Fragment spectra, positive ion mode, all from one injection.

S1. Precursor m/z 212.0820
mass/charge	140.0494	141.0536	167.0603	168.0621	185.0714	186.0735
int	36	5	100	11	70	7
label	C10H6N+ (C2H4N2O lost)	-	C11H7N2+ (CH3NO lost)	-	C11H9N2O+ (HCN lost)	-
Interpretation: Ion C12H10N3O+, likely [M+H]+ of C12H9N3O; structure open. Confidence 1.00. It comes off at 3.8 min.
Structure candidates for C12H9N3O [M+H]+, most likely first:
9H-Pyrido[3,4-b]indole-1-carboxamide, NC(=O)c1nccc2c1[nH]c1ccccc12 0.32
9H-pyrido[3,4-b]indole-3-carboxamide, NC(=O)c1cc2c(cn1)[nH]c1ccccc12 0.11
1H-indeno[1,2-b]pyrazine-2-carboxamide, NC(=O)c1cnc2c3ccccc3cc-2[nH]1 0.05
none of these 0.52

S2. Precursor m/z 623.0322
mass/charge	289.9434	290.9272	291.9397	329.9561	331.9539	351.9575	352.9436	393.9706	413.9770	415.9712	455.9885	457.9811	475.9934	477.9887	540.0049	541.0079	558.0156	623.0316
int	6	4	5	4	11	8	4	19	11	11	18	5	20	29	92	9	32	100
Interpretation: No annotation. It comes off at 3.9 min.

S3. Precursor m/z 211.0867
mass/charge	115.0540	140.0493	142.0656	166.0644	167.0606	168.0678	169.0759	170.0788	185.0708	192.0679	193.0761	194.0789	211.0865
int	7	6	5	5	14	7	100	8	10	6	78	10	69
label	-	-	-	C12H8N+ (CH3NO lost)	C11H7N2+ (C2H4O lost)	-	C11H9N2+ (C2H2O lost)	-	C11H9N2O+ (C2H2 lost)	-	C13H9N2+ (H2O lost)	-	precursor
Interpretation: Neutral formula C13H10N2O ([M+H]+); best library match 1-acetyl beta carboline, SMILES c12ccccc1[nH]c1c(C(C)=O)nccc12. Belongs to Alkaloids and derivatives / Harmala alkaloids. It comes off at 4.1 min.

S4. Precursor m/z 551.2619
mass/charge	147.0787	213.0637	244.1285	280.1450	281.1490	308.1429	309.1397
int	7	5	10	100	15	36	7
label	-	-	C8H16N6O3+•	C17H18N3O+	-	C23H18N+	C22H17N2+
Interpretation: Ion C28H35N6O6+, likely [M+H]+ of C28H34N6O6; structure open. Class: Carboxylic acids and derivatives. Confidence 0.95. It comes off at 4.1 min.

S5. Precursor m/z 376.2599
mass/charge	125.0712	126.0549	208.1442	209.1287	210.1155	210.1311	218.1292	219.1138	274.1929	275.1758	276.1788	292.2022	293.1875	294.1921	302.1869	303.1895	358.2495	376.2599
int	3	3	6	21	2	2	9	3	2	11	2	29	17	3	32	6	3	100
label	C6H9N2O+	C6H8NO2+	C11H18N3O+	C11H17N2O2+	-	-	C12H16N3O+	C12H15N2O2+	-	C16H23N2O2+	-	C16H26N3O2+ (C5H8O lost)	C16H25N2O3+ (C5H9N lost)	-	C17H24N3O2+ (C4H10O lost)	-	C21H32N3O2+ (H2O lost)	precursor
Interpretation: Ion formula C21H34N3O3+; adduct and structure open. Class: Benzene and substituted derivatives. Confidence 0.94. It comes off at 4.5 min.

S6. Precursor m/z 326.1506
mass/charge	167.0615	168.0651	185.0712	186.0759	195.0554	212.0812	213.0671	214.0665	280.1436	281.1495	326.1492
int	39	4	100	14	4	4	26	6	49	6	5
label	C11H7N2+	-	C11H9N2O+	-	C12H7N2O+	-	C12H9N2O2+	-	-	-	precursor
Interpretation: Ion C18H20N3O3+, likely [M+H]+ of C18H19N3O3; structure open. Confidence 0.99. It comes off at 4.7 min.
Structure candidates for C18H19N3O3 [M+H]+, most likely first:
CCC(C)C(NC(=O)c1cc2c(cn1)[nH]c1ccccc12)C(=O)O 0.12
CCC(C)C(NC(=O)c1nccc2c1[nH]c1ccccc12)C(=O)O (in silico) 0.09
CC(C)CC(NC(=O)c1cc2c(cn1)[nH]c1ccccc12)C(=O)O 0.05
none of these 0.74

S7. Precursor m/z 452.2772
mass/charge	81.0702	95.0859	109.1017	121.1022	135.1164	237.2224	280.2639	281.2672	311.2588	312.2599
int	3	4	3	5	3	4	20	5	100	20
label	-	-	-	C9H13+	-	-	C18H34NO+	-	C19H35O3+	-
Interpretation: LPE 16:1, C21H42NO7P, [M+H]+; lysophosphatidylethanolamine by its class-specific fragments. It comes off at 4.7 min.

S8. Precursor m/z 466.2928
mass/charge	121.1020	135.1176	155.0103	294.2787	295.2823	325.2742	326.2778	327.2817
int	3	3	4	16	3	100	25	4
label	-	-	-	C19H36NO+	-	C20H37O3+	-	-
Interpretation: [M+H]+ of LPE 17:1, C22H44NO7P (rule-based lipid annotation). It comes off at 5.0 min.

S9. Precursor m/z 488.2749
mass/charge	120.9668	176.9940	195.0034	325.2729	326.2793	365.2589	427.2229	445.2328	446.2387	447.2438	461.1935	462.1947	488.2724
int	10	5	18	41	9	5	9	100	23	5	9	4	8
label	-	-	C3H9NaO6P+	C18H38NaO3+	-	-	C20H37NaO6P+ (C2H7NO lost)	C20H39NaO7P+ (C2H5N lost)	-	-	-	-	precursor
Interpretation: Ion C22H44NNaO7P+, likely [M+Na]+ of C22H44NO7P; structure open. Class: Glycerophospholipids. Confidence 0.96. It comes off at 5.0 min.

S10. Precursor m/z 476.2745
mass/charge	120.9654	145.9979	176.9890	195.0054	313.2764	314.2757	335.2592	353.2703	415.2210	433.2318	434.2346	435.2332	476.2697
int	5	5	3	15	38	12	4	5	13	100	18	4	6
label	-	C2H6NNaO3P+	-	-	-	-	-	-	C19H37NaO6P+ (C2H7NO lost)	C19H39NaO7P+ (C2H5N lost)	-	-	-
Interpretation: C21H44NO7P, seen as [M+Na]+: LPE 16:0. Compound class: lysophosphatidylethanolamine. It comes off at 5.0 min.

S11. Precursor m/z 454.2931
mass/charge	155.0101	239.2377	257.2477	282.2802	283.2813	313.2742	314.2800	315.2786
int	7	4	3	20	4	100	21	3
label	C3H8O5P+	-	-	C18H36NO+	-	C19H37O3+	-	-
Interpretation: LPE 16:0, C21H44NO7P, [M+H]+; lysophosphatidylethanolamine by its class-specific fragments. The spectrum gives chain length, not branching or attachment site. It comes off at 5.0 min.

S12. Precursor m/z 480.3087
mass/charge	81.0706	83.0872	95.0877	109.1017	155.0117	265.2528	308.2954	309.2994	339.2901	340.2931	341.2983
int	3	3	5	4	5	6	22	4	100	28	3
label	-	-	-	-	-	C18H33O+	C20H38NO+	-	C21H39O3+	-	-
Interpretation: [M+H]+ of LPE 18:1, C23H46NO7P (rule-based lipid annotation). It comes off at 5.1 min.

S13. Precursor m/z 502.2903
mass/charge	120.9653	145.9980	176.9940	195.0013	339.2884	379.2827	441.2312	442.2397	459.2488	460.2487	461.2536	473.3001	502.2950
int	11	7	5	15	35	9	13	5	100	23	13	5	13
label	-	C2H6NNaO3P+	-	-	C19H40NaO3+	C21H40NaO4+	-	-	C21H41NaO7P+ (C2H5N lost)	-	-	-	precursor
Interpretation: LPE 18:1, C23H46NO7P, [M+Na]+ (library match). The chain is known only by its carbons and double bonds. (lysophosphatidylethanolamine). It comes off at 5.1 min.

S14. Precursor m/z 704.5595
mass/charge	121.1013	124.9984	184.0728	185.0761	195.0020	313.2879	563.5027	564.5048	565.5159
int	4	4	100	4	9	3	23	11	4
label	C9H13+	-	C5H15NO4P+	-	-	-	C36H67O4+	-	-
Interpretation: Lipid: PC O-31:1 (C39H78NO7P, [M+H]+). Only the total of carbons and double bonds is known. It comes off at 5.3 min.

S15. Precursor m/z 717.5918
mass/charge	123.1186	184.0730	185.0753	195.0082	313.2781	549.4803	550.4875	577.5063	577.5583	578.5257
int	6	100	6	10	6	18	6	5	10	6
label	-	C5H15NO4P+	-	-	-	-	-	C32H70N2O4P+	-	-
Interpretation: [M+H]+ of SM 35:1;O2, C40H81N2O6P (rule-based lipid annotation). It comes off at 5.5 min.

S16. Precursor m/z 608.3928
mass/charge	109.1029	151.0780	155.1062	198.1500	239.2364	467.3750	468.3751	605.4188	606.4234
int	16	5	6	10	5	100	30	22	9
label	-	-	C9H15O2+	C11H20NO2+	C16H31O+	C28H51O5+	-	-	-
Interpretation: Ion formula C30H59NO9P+; adduct and structure open. Class: Glycerophospholipids. Confidence 1.00. It comes off at 5.7 min.

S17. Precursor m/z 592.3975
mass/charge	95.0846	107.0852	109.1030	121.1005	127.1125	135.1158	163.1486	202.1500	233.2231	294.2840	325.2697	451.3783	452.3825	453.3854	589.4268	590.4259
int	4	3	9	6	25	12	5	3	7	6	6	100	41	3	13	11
label	-	-	-	C9H13+	C8H15O+	-	C12H19+	-	-	-	-	C28H51O4+	-	-	-	-
Interpretation: [M+H]+ of PE 25:1, C30H58NO8P (rule-based lipid annotation). Only the total of carbons and double bonds is known. It comes off at 6.2 min.

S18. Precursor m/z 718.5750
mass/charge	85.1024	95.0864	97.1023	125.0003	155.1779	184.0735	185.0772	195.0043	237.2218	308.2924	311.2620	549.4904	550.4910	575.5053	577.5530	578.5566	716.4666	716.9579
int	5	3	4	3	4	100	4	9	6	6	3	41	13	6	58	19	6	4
label	-	-	-	-	-	C5H15NO4P+	-	-	C16H29O+	-	-	C35H65O4+	-	C37H67O4+	-	-	-	-
Interpretation: Formula only (level 4): ion C40H81NO7P+; adduct uncertain. It comes off at 6.3 min.

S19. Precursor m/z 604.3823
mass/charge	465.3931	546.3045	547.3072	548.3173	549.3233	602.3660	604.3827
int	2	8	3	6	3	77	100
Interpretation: No confident match or formula. It comes off at 6.4 min.

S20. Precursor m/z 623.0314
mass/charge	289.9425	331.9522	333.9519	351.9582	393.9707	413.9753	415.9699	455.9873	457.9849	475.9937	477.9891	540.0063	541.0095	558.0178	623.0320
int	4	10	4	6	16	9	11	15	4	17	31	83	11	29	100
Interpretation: No annotation. It comes off at 6.5 min.

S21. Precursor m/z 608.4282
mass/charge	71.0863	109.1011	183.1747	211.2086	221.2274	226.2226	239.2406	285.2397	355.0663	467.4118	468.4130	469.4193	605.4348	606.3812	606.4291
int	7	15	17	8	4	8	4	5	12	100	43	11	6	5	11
label	C5H11+	C8H13+	C12H23O+	-	C16H29+	-	-	-	-	C29H55O4+	-	-	-	-	-
Interpretation: Fragments are those of a phosphatidylethanolamine. Mass fits PE 26:0, C31H62NO8P, as [M+H]+. It comes off at 6.7 min.

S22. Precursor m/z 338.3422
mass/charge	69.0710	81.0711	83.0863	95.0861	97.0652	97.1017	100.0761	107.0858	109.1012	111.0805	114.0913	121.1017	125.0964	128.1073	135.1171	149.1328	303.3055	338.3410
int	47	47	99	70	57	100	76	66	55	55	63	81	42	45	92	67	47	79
label	-	-	C6H11+	C7H11+	C6H9O+	C7H13+	C5H10NO+	C8H11+	C8H13+	C7H11O+	C6H12NO+	C9H13+	C8H13O+	C7H14NO+	C10H15+	C11H17+	C22H39+ (H2O + NH3 lost)	precursor
Interpretation: Ion formula C22H44NO+; adduct and structure open. Class: Fatty Acyls. Confidence 1.00. It comes off at 6.9 min.

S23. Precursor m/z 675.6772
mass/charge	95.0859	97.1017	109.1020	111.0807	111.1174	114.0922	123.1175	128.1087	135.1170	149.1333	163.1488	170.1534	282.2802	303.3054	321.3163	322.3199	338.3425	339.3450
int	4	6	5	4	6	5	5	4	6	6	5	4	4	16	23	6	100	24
label	C7H11+	C7H13+	C8H13+	C7H11O+	C8H15+	C6H12NO+	C9H15+	-	C10H15+	C11H17+	C12H19+	C10H20NO+	C18H36NO+	C22H39+	C22H41O+	-	C22H44NO+	-
Interpretation: Ion formula C44H87N2O2+; adduct and structure open. Class: Fatty Acyls. Confidence 0.99. It comes off at 6.9 min.

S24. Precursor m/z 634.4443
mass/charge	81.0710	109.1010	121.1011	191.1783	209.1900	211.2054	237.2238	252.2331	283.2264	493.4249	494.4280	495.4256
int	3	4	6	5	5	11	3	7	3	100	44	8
label	-	-	C9H13+	-	C14H25O+	C14H27O+	-	C16H30NO+	-	C31H57O4+	-	-
Interpretation: [M+H]+ of PE 28:1, C33H64NO8P (rule-based lipid annotation). Only the total of carbons and double bonds is known. It comes off at 6.9 min.

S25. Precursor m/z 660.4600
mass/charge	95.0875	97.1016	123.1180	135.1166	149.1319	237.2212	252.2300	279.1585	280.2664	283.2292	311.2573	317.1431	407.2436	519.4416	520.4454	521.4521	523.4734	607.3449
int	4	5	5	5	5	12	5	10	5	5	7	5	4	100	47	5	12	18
label	-	C7H13+	-	C10H15+	C11H17+	C16H29O+	-	C16H23O4+	-	-	-	-	-	C33H59O4+	-	-	C33H63O4+	-
Interpretation: PE 30:2, C35H66NO8P, [M+H]+; phosphatidylethanolamine by its class-specific fragments. Sum composition; the individual chains are not resolved. It comes off at 6.9 min.

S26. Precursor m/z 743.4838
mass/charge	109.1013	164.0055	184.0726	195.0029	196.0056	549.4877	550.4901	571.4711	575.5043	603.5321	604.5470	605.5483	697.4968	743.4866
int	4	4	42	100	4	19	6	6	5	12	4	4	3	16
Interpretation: Unknown. It comes off at 7.0 min.

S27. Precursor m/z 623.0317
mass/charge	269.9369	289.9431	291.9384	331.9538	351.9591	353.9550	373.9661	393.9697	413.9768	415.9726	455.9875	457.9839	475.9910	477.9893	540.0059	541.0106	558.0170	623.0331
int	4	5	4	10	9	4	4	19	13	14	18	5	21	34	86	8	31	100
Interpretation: No confident match or formula. It comes off at 7.1 min.

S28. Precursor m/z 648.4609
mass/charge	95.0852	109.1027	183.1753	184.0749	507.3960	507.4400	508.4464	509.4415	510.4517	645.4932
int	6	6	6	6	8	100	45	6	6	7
label	C7H11+	-	C12H23O+	-	C31H56O3P+	C32H59O4+	-	-	-	-
Interpretation: Ion formula C34H67NO8P+; adduct and structure open. Class: Glycerophospholipids. Confidence 1.00. It comes off at 7.3 min.

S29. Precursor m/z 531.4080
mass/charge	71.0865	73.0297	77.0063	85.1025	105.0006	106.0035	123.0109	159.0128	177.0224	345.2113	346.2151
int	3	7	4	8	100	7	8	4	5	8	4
label	-	-	-	-	C3H5O2S+	-	C3H7O3S+	-	C6H9O4S+	C18H33O4S+	-
Interpretation: Ion C30H59O5S+, likely [M+H]+ of C30H58O5S; structure open. Class: Carboxylic acids and derivatives. Confidence 1.00. It comes off at 7.6 min.
Structure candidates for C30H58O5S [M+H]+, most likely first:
Didodecyl 3,3'-sulphinylbispropionate, CCCCCCCCCCCCOC(=O)CC[S+]([O-])CCC(=O)OCCCCCCCCCCCC 0.44
CCCCCCCCCCCCOC(=O)CCSCCC(=O)OCCCCCCC(O)CCCCC 0.04
CCCCCCCCCCCCOC(=O)CCSCC(O)C(=O)OCCCCCCCCCCCC 0.03
CCCCCCCCCCCCOC(=O)CCSCCC(=O)OCCCCCCCCCCCCO (in silico) 0.03
none of these 0.46

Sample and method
Organism or sample type: Akkermansia muciniphila
Instrument: impact HD
Preparation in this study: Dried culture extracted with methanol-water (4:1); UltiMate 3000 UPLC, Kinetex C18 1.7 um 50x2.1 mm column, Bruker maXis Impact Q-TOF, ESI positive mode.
Extract: methanol-water (4:1)
Data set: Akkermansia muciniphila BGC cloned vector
Keywords: Gut microbiome, Akkermansia muciniphila
MassIVE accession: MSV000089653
